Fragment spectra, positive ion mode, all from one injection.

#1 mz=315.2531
1. 67.0546 (Intensität 50) (C5H7+)
2. 69.0702 (Intensität 28) (C5H9+)
3. 81.0700 (Intensität 91) (C6H9+)
4. 93.0700 (Intensität 22) (C7H9+)
5. 95.0856 (Intensität 100) (C7H11+)
6. 107.0857 (Intensität 23) (C8H11+)
7. 109.1014 (Intensität 67) (C8H13+)
8. 121.1014 (Intensität 40) (C9H13+)
9. 123.1170 (Intensität 38) (C9H15+)
10. 135.1170 (Intensität 22) (C10H15+)
11. 179.0706 (Intensität 32)
12. 261.2213 (Intensität 32) (C18H29O+ (loss of 3 H2O))
13. 279.2320 (Intensität 88) (C18H31O2+ (loss of 2 H2O))
14. 280.2353 (Intensität 20)
Which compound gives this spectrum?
Ion C18H35O4+, likely [M+H]+ of C18H34O4; structure open. tR 4.6 min.
Chance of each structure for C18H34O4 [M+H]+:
- 18-hydroxy-(9,10)-epoxy-octadecanoate, O=C(O)CCCCCCCC1OC1CCCCCCCCO 0.10
- none of these 0.90

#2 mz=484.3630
1. 81.0700 (Intensität 9) (C6H9+)
2. 95.0856 (Intensität 8) (C7H11+)
3. 121.1013 (Intensität 8) (C9H13+)
4. 133.1014 (Intensität 7) (C10H13+)
5. 145.1013 (Intensität 13) (C11H13+)
6. 159.1170 (Intensität 11) (C12H15+)
7. 180.1021 (Intensität 42) (C10H14NO2+)
8. 213.1637 (Intensität 11) (C16H21+)
9. 253.1955 (Intensität 6) (C19H25+)
10. 367.3001 (Intensität 11) (C26H39O+)
11. 413.3050 (Intensität 100) (C27H41O3+ (loss of H9NO3))
12. 414.3085 (Intensität 34)
13. 431.3161 (Intensität 39) (C27H43O4+ (loss of 2 H2O + NH3))
14. 432.3187 (Intensität 10)
Which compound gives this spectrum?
Composition C27H50NO6+; not identified further. tR 4.5 min.

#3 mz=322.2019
1. 59.0496 (Intensität 100) (C3H7O+)
2. 81.0701 (Intensität 11) (C6H9+)
3. 93.0700 (Intensität 15) (C7H9+)
4. 95.0856 (Intensität 17) (C7H11+)
5. 97.0649 (Intensität 14) (C6H9O+)
6. 107.0492 (Intensität 22) (C7H7O+)
7. 109.1014 (Intensität 12) (C8H13+)
8. 115.1121 (Intensität 12) (C7H15O+)
9. 168.1019 (Intensität 18) (C9H14NO2+)
10. 173.1539 (Intensität 13) (C10H21O2+)
11. 199.1698 (Intensität 50) (C12H23O2+)
12. 212.0471 (Intensität 12)
13. 287.1646 (Intensität 12) (C18H23O3+ (loss of H2O + NH3))
14. 305.1743 (Intensität 22) (C18H25O4+ (loss of NH3))
Annotation?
Ion C18H28NO4+, likely [M+NH4]+ of C18H24O4; structure open. tR 4.5 min.
Chance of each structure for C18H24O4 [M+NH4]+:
- C=C1CCC(C2CC(=O)OC2=O)C(=O)CCC2C1CC2(C)C 0.05
- Cc1cc2c(cc1O)C1(C)CC(O)C(O)C(C)(C)C1CC2=O 0.04
- COc1cc2c(cc1O)C1(C)CCC(O)C(C)(C)C1CC2=O 0.03
- none of these 0.88
